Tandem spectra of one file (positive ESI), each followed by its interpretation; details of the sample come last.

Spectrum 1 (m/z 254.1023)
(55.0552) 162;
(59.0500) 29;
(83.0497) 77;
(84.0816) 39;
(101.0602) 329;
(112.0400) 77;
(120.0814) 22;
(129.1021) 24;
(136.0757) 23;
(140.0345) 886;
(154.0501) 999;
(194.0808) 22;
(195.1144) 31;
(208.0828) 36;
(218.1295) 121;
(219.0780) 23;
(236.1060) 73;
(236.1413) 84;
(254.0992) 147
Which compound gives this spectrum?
Ion formula C12H16NO5+; adduct and structure open. Confidence 0.99. Elutes at 53 s.
Peaks: 55.0552: C4H7+; 83.0497: C5H7O+; 101.0602: C5H9O2+; 112.0400: C5H6NO2+; 140.0345: C6H6NO3+; 154.0501: C7H8NO3+

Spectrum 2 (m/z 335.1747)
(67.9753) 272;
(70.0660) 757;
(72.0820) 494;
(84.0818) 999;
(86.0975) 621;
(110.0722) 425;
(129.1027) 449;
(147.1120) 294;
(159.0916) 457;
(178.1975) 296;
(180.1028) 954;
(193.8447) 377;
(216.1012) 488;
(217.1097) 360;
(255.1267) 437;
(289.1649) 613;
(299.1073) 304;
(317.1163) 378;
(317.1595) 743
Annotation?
No annotation. Elutes at 48 s.

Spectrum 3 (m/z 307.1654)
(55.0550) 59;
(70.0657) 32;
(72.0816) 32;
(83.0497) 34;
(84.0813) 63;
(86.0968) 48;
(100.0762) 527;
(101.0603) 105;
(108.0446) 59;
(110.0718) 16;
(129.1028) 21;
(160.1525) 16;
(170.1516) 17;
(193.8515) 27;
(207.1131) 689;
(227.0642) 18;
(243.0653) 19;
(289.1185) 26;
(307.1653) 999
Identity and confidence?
Tentative composition C16H23N2O4+. This ion alone may not settle the call. Confidence 0.75. Elutes at 49 s.
Peaks: 55.0550: C4H7+; 70.0657: C4H8N+; 72.0816: C4H10N+; 83.0497: C5H7O+; 84.0813: C5H10N+; 86.0968: C5H12N+; 100.0762: C5H10NO+; 101.0603: C5H9O2+; 108.0446: C6H6NO+; 207.1131: C11H15N2O2+; 307.1653: precursor

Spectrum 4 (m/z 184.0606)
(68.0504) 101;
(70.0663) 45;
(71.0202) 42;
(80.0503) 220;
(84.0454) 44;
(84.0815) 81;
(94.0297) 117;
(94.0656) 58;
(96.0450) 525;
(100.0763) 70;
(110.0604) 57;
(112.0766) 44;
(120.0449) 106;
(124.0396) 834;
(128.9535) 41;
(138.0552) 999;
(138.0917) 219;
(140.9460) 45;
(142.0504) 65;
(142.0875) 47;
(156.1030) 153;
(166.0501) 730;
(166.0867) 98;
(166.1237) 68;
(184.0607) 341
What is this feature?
Likely formula C8H9NO4 ([M+H]+, ion C8H10NO4+). Confidence 0.94. Elutes at 52 s.
Structure candidates for C8H9NO4 [M+H]+, most likely first: 2-(1H-pyrrol-2-yl)butanedioic acid, O=C(O)CC(C(=O)O)c1ccc[nH]1, p=0.07; 2-pyrrol-1-ylbutanedioic acid, O=C(O)CC(C(=O)O)n1cccc1, p=0.05; 3-(2-carboxyethyl)-1H-pyrrole-2-carboxylic acid, O=C(O)CCc1cc[nH]c1C(=O)O, p=0.03; not listed, p=0.85
Peaks: 68.0504: C4H6N+; 70.0663: C4H8N+; 80.0503: C5H6N+; 84.0454: C4H6NO+; 84.0815: C5H10N+; 94.0297: C5H4NO+; 94.0656: C6H8N+; 96.0450: C5H6NO+; 100.0763: C5H10NO+; 110.0604: C6H8NO+; 112.0766: C6H10NO+; 120.0449: C7H6NO+; 124.0396: C6H6NO2+; 138.0552: C7H8NO2+; 142.0504: C6H8NO3+; 166.0501: C8H8NO3+; 184.0607: precursor

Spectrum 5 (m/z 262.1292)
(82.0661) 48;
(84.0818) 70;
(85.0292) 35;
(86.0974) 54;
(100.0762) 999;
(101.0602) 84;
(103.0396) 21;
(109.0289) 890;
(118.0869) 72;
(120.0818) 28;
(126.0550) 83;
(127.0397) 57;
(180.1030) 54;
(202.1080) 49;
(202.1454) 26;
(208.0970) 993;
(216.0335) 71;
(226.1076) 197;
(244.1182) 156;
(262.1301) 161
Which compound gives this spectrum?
Likely formula C11H19NO6 ([M+H]+, ion C11H20NO6+). Confidence 0.94. Elutes at 50 s.
Structure candidates for C11H19NO6 [M+H]+, most likely first: CC(O)(CC(=O)O)CC(=O)NCCCCC(=O)O (in silico), p=0.14; not listed, p=0.86
Peaks: 82.0661: C5H8N+; 84.0818: C5H10N+; 86.0974: C5H12N+; 100.0762: C5H10NO+; 101.0602: C5H9O2+; 109.0289: C6H5O2+; 118.0869: C5H12NO2+; 126.0550: C6H8NO2+; 127.0397: C6H7O3+; 180.1030: C10H14NO2+; 202.1080: C9H16NO4+; 208.0970: C11H14NO3+; 226.1076: C11H16NO4+; 244.1182: C11H18NO5+; 262.1301: precursor

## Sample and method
Sample origin: Homo sapiens
Acquired on: Q Exactive
Study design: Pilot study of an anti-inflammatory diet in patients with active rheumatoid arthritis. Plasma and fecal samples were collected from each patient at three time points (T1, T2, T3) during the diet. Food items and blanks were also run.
Sample metadata: treatment: anti-inflammatory diet; extract: methanol-water (1:1); material: feces; time: visit T1; clinical group: rheumatoid arthritis; method: C18 reverse phase, ESI positive, Q Exactive
Data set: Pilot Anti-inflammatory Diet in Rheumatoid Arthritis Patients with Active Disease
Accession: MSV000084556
